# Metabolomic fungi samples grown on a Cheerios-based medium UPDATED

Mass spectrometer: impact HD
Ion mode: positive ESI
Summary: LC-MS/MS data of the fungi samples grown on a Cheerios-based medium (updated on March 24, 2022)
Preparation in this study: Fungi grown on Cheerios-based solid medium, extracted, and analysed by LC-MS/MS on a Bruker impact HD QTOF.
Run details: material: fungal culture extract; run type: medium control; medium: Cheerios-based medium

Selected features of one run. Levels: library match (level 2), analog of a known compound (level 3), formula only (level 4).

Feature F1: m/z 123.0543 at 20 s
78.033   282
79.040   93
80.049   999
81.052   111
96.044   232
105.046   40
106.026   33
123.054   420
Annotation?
[M+H]+ of C6H6N2O: Nicotinamide, NC(=O)c1cccnc1.
Peak assignments: m/z 96.044 C5H6NO+ (loss of HCN); m/z 80.049 C5H6N+ (loss of HNCO); m/z 78.033 C5H4N+ (loss of CH3NO)
Ranked candidates for C6H6N2O [M+H]+: Nicotinamide, NC(=O)c1cccnc1 (95%); none of these (5%)

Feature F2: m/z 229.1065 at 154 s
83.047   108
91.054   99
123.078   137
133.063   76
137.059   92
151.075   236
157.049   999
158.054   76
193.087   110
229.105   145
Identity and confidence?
Likely formula C11H16O5 ([M+H]+, ion C11H17O5+).
Peak assignments: m/z 229.105 precursor; m/z 157.049 C7H9O4+ (loss of C4H8O); m/z 151.075 C9H11O2+ (loss of C2H6O3); m/z 137.059 C8H9O2+ (loss of C3H8O3); m/z 91.054 C7H7+
Ranked candidates for C11H16O5 [M+H]+: CCC(C)(O)c1oc(=O)cc(OC)c1CO (in silico) (15%); none of these (85%)

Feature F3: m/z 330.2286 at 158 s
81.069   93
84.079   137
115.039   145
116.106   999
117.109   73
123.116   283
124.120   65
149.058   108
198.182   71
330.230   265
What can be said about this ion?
Likely formula C17H31NO5 ([M+H]+, ion C17H32NO5+).
Peak assignments: m/z 149.058 C9H9O2+; m/z 123.116 C9H15+; m/z 116.106 C6H14NO+; m/z 115.039 C5H7O3+; m/z 84.079 C5H10N+; m/z 81.069 C6H9+
Ranked candidates for C17H31NO5 [M+H]+: COCCN1C(C)(C)CC(OC(=O)CCCC(=O)O)CC1(C)C (in silico) (9%); COCCN1C(C)(C)CC(OC(=O)CCC(=O)OC)CC1(C)C (in silico) (6%); none of these (85%)

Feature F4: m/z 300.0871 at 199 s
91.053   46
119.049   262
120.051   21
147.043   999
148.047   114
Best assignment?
Ion formula C16H14NO5+; adduct and structure open.
Peak assignments: m/z 147.043 C9H7O2+; m/z 119.049 C8H7O+; m/z 91.053 C7H7+

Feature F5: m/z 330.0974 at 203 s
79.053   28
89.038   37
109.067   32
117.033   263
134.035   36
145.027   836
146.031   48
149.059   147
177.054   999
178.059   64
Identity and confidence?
Ion formula C17H16NO6+; adduct and structure open. Likely class: Cinnamic acids and derivatives.
Peak assignments: m/z 177.054 C10H9O3+; m/z 149.059 C9H9O2+; m/z 145.027 C9H5O2+; m/z 117.033 C8H5O+

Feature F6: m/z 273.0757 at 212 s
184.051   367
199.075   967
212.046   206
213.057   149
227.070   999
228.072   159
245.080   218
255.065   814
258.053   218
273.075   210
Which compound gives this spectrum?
Ion formula C15H13O5+; adduct and structure open.
Peak assignments: m/z 273.075 precursor; m/z 255.065 C15H11O4+ (loss of H2O); m/z 245.080 C14H13O4+ (loss of CO); m/z 227.070 C14H11O3+ (loss of CH2O2); m/z 212.046 C13H8O3+•; m/z 199.075 C13H11O2+ (loss of C2H2O3); m/z 184.051 C12H8O2+•
Ranked candidates for C15H12O5 [M+H]+: Toralactone, COc1cc(O)c2c(O)c3c(=O)oc(C)cc3cc2c1 (10%); 7-hydroxy-9-methoxy-4a-methylbenzo[c]chromene-2,6-dione, COc1cc(O)c2c(c1)C1=CC(=O)C=CC1(C)OC2=O (6%); alternariol monomethyl ether, COc1cc(O)c2c(=O)oc3cc(O)cc(C)c3c2c1 (3%); none of these (81%)

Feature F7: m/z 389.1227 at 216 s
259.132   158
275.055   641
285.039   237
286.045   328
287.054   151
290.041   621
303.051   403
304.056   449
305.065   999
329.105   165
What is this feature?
Likely formula C20H20O8 ([M+H]+, ion C20H21O8+).
Peak assignments: m/z 305.065 C15H13O7+ (loss of C5H8O); m/z 304.056 C15H12O7+•; m/z 290.041 C14H10O7+•; m/z 287.054 C15H11O6+; m/z 286.045 C15H10O6+•; m/z 285.039 C15H9O6+; m/z 275.055 C14H11O6+; m/z 259.132 C16H19O3+
Ranked candidates for C20H20O8 [M+H]+: COc1c(O)c2c3c(c(O)cc(C)c3c1O)C(=O)C(O)(C(C)(C)C(C)=O)C2=O (14%); Isomer of aurantionone, COc1c(O)c2c3c(c(C)cc(O)c3c1O)C(=O)C(O)(C(C)(C)C(C)=O)C2=O (14%); peniciherqueinone, COc1c(O)c2c3c(c1O)C(=O)C1(O)C(=C3C(C)=C(O)C2=O)OC(C)C1(C)C (4%); none of these (68%)

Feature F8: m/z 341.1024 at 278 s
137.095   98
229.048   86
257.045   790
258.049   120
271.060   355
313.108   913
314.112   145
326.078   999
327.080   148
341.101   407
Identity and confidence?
Ion formula C19H17O6+; adduct and structure open.
Peak assignments: m/z 341.101 precursor; m/z 326.078 C18H14O6+•; m/z 271.060 C15H11O5+ (loss of C4H6O); m/z 257.045 C14H9O5+ (loss of C5H8O); m/z 229.048 C13H9O4+

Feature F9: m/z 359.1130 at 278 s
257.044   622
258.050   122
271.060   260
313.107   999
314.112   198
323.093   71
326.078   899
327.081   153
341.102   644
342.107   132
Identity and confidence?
Likely formula C19H18O7 ([M+H]+, ion C19H19O7+).
Peak assignments: m/z 341.102 C19H17O6+ (loss of H2O); m/z 326.078 C18H14O6+•; m/z 313.107 C18H17O5+ (loss of CH2O2); m/z 271.060 C15H11O5+ (loss of C4H8O2); m/z 257.044 C14H9O5+

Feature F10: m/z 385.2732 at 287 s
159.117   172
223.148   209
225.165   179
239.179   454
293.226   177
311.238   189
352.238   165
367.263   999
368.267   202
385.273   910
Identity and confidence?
Ion formula C25H37O3+; adduct and structure open.
Peak assignments: m/z 385.273 precursor; m/z 367.263 C25H35O2+ (loss of H2O); m/z 352.238 C24H32O2+•; m/z 293.226 C22H29+ (loss of C3H8O3); m/z 239.179 C18H23+; m/z 223.148 C17H19+; m/z 159.117 C12H15+

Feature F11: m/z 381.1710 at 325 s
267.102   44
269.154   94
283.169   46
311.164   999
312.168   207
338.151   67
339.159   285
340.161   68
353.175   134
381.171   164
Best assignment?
Likely formula C23H24O5 ([M+H]+, ion C23H25O5+).
Peak assignments: m/z 381.171 precursor; m/z 353.175 C22H25O4+ (loss of CO); m/z 339.159 C21H23O4+ (loss of C2H2O); m/z 311.164 C20H23O3+ (loss of C3H2O2); m/z 283.169 C19H23O2+ (loss of C4H2O3); m/z 269.154 C18H21O2+
Ranked candidates for C23H24O5 [M+H]+: rotiorin, CCC(C)C=C(C)C=CC1=CC2=CC3=C(C(C)=O)C(=O)OC3(C)C(=O)C2=CO1 (35%); CCC(C)C=C(C)C=CC1=CC2=CC(=O)C3(C)OC(=O)C(C(C)=O)=C3C2=CO1 (20%); none of these (45%)

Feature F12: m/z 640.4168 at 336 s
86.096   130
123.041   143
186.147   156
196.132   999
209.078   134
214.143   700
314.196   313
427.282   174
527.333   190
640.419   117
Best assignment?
Tentative: Enniatin B (C33H57N3O9, [M+H]+), CC(C)C1C(=O)OC(C(C)C)C(=O)N(C)C(C(C)C)C(=O)OC(C(C)C)C(=O)N(C)C(C(C)C)C(=O)OC(C(C)C)C(=O)N1C, or a close isomer.
Peak assignments: m/z 640.419 precursor; m/z 214.143 C11H20NO3+; m/z 196.132 C11H18NO2+; m/z 186.147 C10H20NO2+; m/z 86.096 C5H12N+
